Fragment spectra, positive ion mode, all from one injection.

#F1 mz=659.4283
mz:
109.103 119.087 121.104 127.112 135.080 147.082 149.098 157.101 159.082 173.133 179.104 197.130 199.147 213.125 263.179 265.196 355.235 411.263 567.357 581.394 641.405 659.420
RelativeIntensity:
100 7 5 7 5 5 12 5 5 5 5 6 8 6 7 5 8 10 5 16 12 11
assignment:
[C8H13+] [C9H11+] - [C8H15O+] [C9H11O+] [C10H11O+] [C10H13O+] [C12H13+] [C11H11O+] [C13H17+] - - - - [C20H23+] - - - - - - -
Call: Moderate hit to Fucoxanthin, CC(=O)OC1CC(C)(C)C(=C=CC(C)=CC=CC(C)=CC=CC=C(C)C=CC=C(C)C(=O)CC23OC2(C)CC(O)CC3(C)C)C(C)(O)C1; C42H58O6 as [M+H]+. The formula is firmer than the structure. Belongs to Lipids and lipid-like molecules > Prenol lipids. Eluted at 33 s.

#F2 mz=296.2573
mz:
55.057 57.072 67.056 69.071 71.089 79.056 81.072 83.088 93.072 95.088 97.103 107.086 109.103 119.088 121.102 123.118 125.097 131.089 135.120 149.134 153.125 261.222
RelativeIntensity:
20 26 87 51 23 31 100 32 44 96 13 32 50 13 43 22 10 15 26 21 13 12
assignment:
- - - [C5H9+] - [C6H7+] [C6H9+] - [C7H9+] - [C7H13+] [C8H11+] [C8H13+] - [C9H13+] [C9H15+] [C8H13O+] - [C10H15+] [C11H17+] - [C18H29O+ (loss of H2O + NH3)]
Call: Ion formula C18H34NO2+; adduct and structure open. Confidence 1.00. Eluted at 35 s.

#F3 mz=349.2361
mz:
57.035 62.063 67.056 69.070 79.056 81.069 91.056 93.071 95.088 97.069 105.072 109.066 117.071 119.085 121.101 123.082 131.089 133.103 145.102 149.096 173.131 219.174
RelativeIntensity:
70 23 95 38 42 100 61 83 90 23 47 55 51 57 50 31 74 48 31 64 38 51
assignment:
[C3H5O+] - - [C5H9+] [C6H7+] [C6H9+] [C7H7+] [C7H9+] - - [C8H9+] [C7H9O+] [C9H9+] [C9H11+] [C9H13+] [C8H11O+] - [C10H13+] [C11H13+] [C10H13O+] - [C15H23O+]
Call: Ion formula C21H33O4+; adduct and structure open. Confidence 1.00. Eluted at 35 s.

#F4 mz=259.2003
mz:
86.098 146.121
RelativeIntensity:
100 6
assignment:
[C5H12N+] -
Call: Ion formula C13H27N2O3+; adduct and structure open. Class: Carboxylic acids and derivatives. Confidence 0.99. Eluted at 36 s.

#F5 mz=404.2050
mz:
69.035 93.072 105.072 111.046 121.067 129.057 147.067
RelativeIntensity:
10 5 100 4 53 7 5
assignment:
[C4H5O+] [C7H9+] [C8H9+] - [C8H9O+] [C6H9O3+] [C6H11O4+]
Call: Likely formula C22H26O6 ([M+NH4]+, ion C22H30NO6+). Confidence 0.98. Eluted at 36 s.
Possible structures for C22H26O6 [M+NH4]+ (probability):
Cc1ccc(C2OC3COC(c4ccc(C)cc4)OC3C(C(O)CO)O2)cc1, p=47%
Cc1ccc(C2OCC(C(O)C(O)C3COC(c4ccc(C)cc4)O3)O2)cc1, p=9%
Cc1ccccc1C1OC2COC(c3ccccc3C)OC2C(C(O)CO)O1, p=4%
Cc1ccc(C2OCC(C3OC(c4ccc(C)cc4)OC3C(O)CO)O2)cc1, p=3%
other, p=37%

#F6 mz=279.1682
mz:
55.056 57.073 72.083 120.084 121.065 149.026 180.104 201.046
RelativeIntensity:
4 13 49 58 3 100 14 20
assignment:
- - [C4H10N+] - - [C8H5O3+] [C10H14NO2+ (loss of C5H9NO)] -
Call: Likely formula C15H22N2O3 ([M+H]+, ion C15H23N2O3+). Class: Carboxylic acids and derivatives. Confidence 0.93. Eluted at 37 s.
Possible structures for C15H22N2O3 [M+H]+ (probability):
H-Leu-Phe-OH, CC(C)CC(N)C(=O)NC(Cc1ccccc1)C(=O)O, p=5%
H-Phe-Leu-OH, CC(C)CC(NC(=O)C(N)Cc1ccccc1)C(=O)O, p=5%
other, p=90%

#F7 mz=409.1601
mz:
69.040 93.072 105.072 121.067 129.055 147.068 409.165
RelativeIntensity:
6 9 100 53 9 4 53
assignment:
- [C7H9+] [C8H9+] [C8H9O+] [C6H9O3+] - [C22H26NaO6+ precursor]
Call: Likely formula C22H26O6 ([M+Na]+, ion C22H26NaO6+). This ion alone may not settle the call. Confidence 0.91. Eluted at 37 s.

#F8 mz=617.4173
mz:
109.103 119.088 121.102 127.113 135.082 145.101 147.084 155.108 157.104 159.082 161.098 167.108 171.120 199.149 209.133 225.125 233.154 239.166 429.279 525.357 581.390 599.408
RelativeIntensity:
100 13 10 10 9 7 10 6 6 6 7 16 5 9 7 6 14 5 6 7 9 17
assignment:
[C8H13+] [C9H11+] [C9H13+] [C8H15O+] [C9H11O+] [C11H13+] - [C9H15O2+] - [C11H11O+] [C11H13O+] [C10H15O2+] [C13H15+] [C15H19+] [C16H17+] - [C15H21O2+] [C14H23O3+] [C30H37O2+] [C33H49O5+ (loss of C7H8)] - -
Call: Likely formula C40H56O5 ([M+H]+, ion C40H57O5+). Class: Prenol lipids. Confidence 0.91. Eluted at 38 s.
Possible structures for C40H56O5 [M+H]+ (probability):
Fucoxanthinol, CC(C=C=C1C(C)(C)CC(O)CC1(C)O)=CC=CC(C)=CC=CC=C(C)C=CC=C(C)C(=O)CC12OC1(C)CC(O)CC2(C)C, p=44%
Allenicmytiloxanthin, CC(C=C=C1C(C)(C)CC(O)CC1(C)O)=CC=CC(C)=CC=CC=C(C)C=CC=C(C)C(O)=CC(=O)C1(C)CC(O)CC1(C)C, p=5%
CC(C=CC=C(C)C=CC12OC1(C)CC(O)CC2(C)C)=CC=CC=C(C)C=CC=C(C=C=C1C(C)(C)CC(O)CC1(C)O)CO, p=5%
other, p=46%

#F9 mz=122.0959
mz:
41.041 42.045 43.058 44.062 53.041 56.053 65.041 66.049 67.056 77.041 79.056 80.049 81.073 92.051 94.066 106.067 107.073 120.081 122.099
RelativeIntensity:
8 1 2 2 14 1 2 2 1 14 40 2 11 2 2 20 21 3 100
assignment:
- - - - - - - - - - [C6H7+ (loss of C2H5N)] [C5H6N+ (loss of C3H6)] - [C6H6N+ (loss of C2H6)] [C6H8N+ (loss of C2H4)] [C7H8N+ (loss of CH4)] - - [C8H12N+ precursor]
Call: Likely formula C8H11N ([M+H]+, ion C8H12N+). Class: Pyridines and derivatives. Confidence 0.98. Eluted at 38 s.
Possible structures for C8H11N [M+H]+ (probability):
2,4,6-Trimethylpyridine, Cc1cc(C)nc(C)c1, p=48%
2,3,6-trimethylpyridine, Cc1ccc(C)c(C)n1, p=6%
other, p=46%

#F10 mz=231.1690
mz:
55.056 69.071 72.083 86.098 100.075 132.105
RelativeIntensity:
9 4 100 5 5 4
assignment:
[C4H7+] [C5H9+] [C4H10N+] [C5H12N+] [C5H10NO+] -
Call: Likely formula C11H22N2O3 ([M+H]+, ion C11H23N2O3+). Class: Carboxylic acids and derivatives. Confidence 0.97. Eluted at 39 s.
Possible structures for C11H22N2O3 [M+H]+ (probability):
Valylleucine, CC(C)CC(NC(=O)C(N)C(C)C)C(=O)O, p=15%
ValylIsoleucine, CCC(C)C(NC(=O)C(N)C(C)C)C(=O)O, p=9%
other, p=76%

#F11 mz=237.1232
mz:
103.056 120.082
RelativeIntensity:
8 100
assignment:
[C8H7+] [C8H10N+]
Call: Likely formula C12H16N2O3 ([M+H]+, ion C12H17N2O3+). Class: Carboxylic acids and derivatives. Confidence 1.00. Eluted at 40 s.

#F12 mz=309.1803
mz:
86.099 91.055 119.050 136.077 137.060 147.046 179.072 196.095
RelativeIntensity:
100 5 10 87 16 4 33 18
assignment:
[C5H12N+] [C7H7+] [C8H7O+] [C8H10NO+] [C8H9O2+] [C9H7O2+] [C10H11O3+] -
Call: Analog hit: Ile-Tyr | CCC(C)C(N)C(=O)NC(Cc1ccc(O)cc1)C(=O)O | [M+H]+ | delta +14.0157 | +CH2. That gives C16H24N2O4 ([M+H]+). Suggests one more CH2 (methylated form or homolog). The link is tentative. Eluted at 41 s.

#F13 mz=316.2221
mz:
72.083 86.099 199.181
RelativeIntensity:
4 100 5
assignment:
- [C5H12N+] [C11H23N2O+]
Call: Likely formula C15H29N3O4 ([M+H]+, ion C15H30N3O4+). Class: Polypeptides. Confidence 0.94. Eluted at 41 s.

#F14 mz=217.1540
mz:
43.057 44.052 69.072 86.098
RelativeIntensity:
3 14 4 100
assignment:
- - - [C5H12N+]
Call: Likely formula C10H20N2O3 ([M+H]+, ion C10H21N2O3+). Class: Carboxylic acids and derivatives. Confidence 0.97. Eluted at 42 s.

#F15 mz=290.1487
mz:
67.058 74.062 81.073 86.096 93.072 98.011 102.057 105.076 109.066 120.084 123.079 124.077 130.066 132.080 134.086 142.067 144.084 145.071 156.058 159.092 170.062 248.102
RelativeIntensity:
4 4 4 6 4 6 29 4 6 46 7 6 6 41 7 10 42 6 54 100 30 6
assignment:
- - - [C5H12N+] - - [C4H8NO2+] - [C7H9O+] - [C3H11N2O3+] [C7H10NO+] [C9H8N+] [C9H10N+] - [C10H8N+] - - - [C10H11N2+] [C11H8NO+] -
Call: Likely formula C15H19N3O3 ([M+H]+, ion C15H20N3O3+). Class: Carboxylic acids and derivatives. Confidence 0.96. Eluted at 43 s.
Possible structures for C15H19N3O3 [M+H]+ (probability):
CC(C)(NC(=O)C(N)Cc1c[nH]c2ccccc12)C(=O)O, p=30%
other, p=70%

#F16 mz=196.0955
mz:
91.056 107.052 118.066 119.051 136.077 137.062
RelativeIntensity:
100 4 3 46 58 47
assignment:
[C7H7+ benzyl/tropylium] [C7H7O+ hydroxybenzyl] [C8H8N+ (loss of C2H6O3)] [C8H7O+ (loss of C2H7NO2)] [C8H10NO+ tyrosine immonium] [C8H9O2+ (loss of C2H5NO)]
Call: [M+H]+, C10H13NO3, COC(=O)C(N)Cc1ccc(O)cc1, Tyrosine methyl ester [level 2]. (Organic acids and derivatives > Carboxylic acids and derivatives) May be an in-source fragment of F12. Eluted at 44 s.

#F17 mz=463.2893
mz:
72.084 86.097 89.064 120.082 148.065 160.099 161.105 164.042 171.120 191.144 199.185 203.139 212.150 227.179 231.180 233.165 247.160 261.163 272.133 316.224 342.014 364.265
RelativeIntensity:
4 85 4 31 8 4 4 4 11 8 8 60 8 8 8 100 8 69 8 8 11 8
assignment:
- [C5H12N+] - [C8H10N+] - - - - [C13H15+] [C13H19O+] - [C9H19N2O3+] - [C12H23N2O2+] - [C14H21N2O+] - [C15H21N2O2+] - [C15H30N3O4+] - [C20H34N3O3+ (loss of C4H5NO2)]
Call: Likely formula C24H38N4O5 ([M+H]+, ion C24H39N4O5+). Class: Polypeptides. Confidence 0.93. Eluted at 44 s.

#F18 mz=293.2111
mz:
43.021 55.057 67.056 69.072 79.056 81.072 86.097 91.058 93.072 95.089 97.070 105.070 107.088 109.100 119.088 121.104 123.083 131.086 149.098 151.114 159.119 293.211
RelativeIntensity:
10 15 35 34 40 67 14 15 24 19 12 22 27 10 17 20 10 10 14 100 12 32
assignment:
- - [C5H7+] - [C6H7+] [C6H9+] - - [C7H9+] - - [C8H9+] [C8H11+] - [C9H11+] [C9H13+] - [C10H11+] [C10H13O+] [C10H15O+] [C12H15+] [C18H29O3+ precursor]
Call: Precursor ion composition C18H29O3+; no structure assigned. Eluted at 47 s.

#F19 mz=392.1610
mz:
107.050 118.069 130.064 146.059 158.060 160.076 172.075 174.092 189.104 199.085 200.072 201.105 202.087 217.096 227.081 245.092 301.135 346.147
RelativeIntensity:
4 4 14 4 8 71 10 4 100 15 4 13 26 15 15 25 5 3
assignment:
- - - - [C10H8NO+] [C10H10NO+] - [C11H12NO+] [C11H13N2O+] - [C12H10NO2+] [C12H13N2O+] [C12H12NO2+] - - [C13H13N2O3+] [C20H17N2O+ (loss of C2H5NO3)] -
Call: Likely formula C22H21N3O4 ([M+H]+, ion C22H22N3O4+). Confidence 0.95. Eluted at 47 s.
Possible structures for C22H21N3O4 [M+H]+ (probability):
N#CCCOc1ccc(C2OC(c3c[nH]c4ccccc34)C(=O)NC2CO)cc1, p=23%
N#CCCOc1ccc(C(O)C2COC(c3c[nH]c4ccccc34)C(=O)N2)cc1, p=13%
other, p=64%

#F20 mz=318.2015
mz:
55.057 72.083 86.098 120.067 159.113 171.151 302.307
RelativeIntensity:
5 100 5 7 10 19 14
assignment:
- [C4H10N+] [C5H12N+] [C4H10NO3+] [C7H15N2O2+] [C9H19N2O+] -
Call: Likely formula C14H27N3O5 ([M+H]+, ion C14H28N3O5+). Class: Polypeptides. Confidence 0.95. Eluted at 49 s.
Possible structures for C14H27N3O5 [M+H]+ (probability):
Val-Val-Thr, CC(C)C(N)C(=O)NC(C(=O)NC(C(=O)O)C(C)O)C(C)C, p=20%
other, p=80%

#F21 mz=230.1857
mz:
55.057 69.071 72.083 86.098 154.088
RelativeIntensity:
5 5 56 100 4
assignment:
- [C5H9+] [C4H10N+] [C5H12N+] -
Call: Likely formula C11H23N3O2 ([M+H]+, ion C11H24N3O2+). Class: Carboxylic acids and derivatives. Confidence 0.95. Eluted at 50 s.

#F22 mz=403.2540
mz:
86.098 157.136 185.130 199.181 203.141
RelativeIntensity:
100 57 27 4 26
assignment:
[C5H12N+] [C8H17N2O+] [C9H17N2O2+] [C11H23N2O+] [C9H19N2O3+]
Call: Likely formula C18H34N4O6 ([M+H]+, ion C18H35N4O6+). Class: Polypeptides. Confidence 0.92. Eluted at 50 s.

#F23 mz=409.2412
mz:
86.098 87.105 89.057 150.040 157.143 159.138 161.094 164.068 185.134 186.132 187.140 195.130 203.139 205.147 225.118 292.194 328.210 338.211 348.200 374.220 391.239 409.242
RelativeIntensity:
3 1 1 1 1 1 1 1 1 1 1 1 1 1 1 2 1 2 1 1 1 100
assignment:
[C5H12N+] - - - - - - - [C14H17+] - - - [C9H19N2O3+] - - [C17H26NO3+] [C15H31NNaO5+ (loss of C3H3N3)] [C17H28N3O4+ (loss of CH6NNaO)] - - - [C18H34N4NaO5+ precursor]
Call: Likely formula C18H34N4O5 ([M+Na]+, ion C18H34N4NaO5+). Class: Polypeptides. This ion alone may not settle the call. Confidence 0.90. Eluted at 51 s.

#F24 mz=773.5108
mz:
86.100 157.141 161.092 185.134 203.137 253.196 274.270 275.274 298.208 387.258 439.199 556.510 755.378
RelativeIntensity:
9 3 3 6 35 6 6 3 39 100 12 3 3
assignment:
- - - [C14H17+] - [C19H25+] - - [C10H28N5O5+] - [C22H31O9+] - -
Call: Likely formula C18H34N4O5 ([2M+H]+, ion C36H69N8O10+). Class: Polypeptides. This ion alone may not settle the call. Confidence 0.90. Eluted at 51 s.

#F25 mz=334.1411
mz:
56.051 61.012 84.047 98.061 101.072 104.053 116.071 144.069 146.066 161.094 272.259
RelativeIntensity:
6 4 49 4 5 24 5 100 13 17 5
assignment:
[C3H6N+] - - [C5H8NO+] [C4H9N2O+] [C4H10NS+] [C5H10NO2+] - - [C6H13N2O3+] -
Call: Likely formula C13H23N3O5S ([M+H]+, ion C13H24N3O5S+). Class: Carboxylic acids and derivatives. Confidence 0.98. Eluted at 58 s.
Possible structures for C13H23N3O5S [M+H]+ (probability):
COC(=O)C(CCC(N)=O)NC(=O)C(CCSC)NC(C)=O (in silico), p=22%
other, p=78%

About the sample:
Species: Haliotis discus hannai
MS platform: ABI Sciex 5600 TripleTOF
Run details: acclimation: 30 °C for 62 days; treatment: 31 °C acute heat for 3 hours; method: positive ion mode, HILIC; material: hepatopancreas; heat exposure: group H exposure to 31°C for 3hours; chromatography: HILIC; Acquity UPLC BEH Amide (100 x 2.1mm, 1.7µm)
Data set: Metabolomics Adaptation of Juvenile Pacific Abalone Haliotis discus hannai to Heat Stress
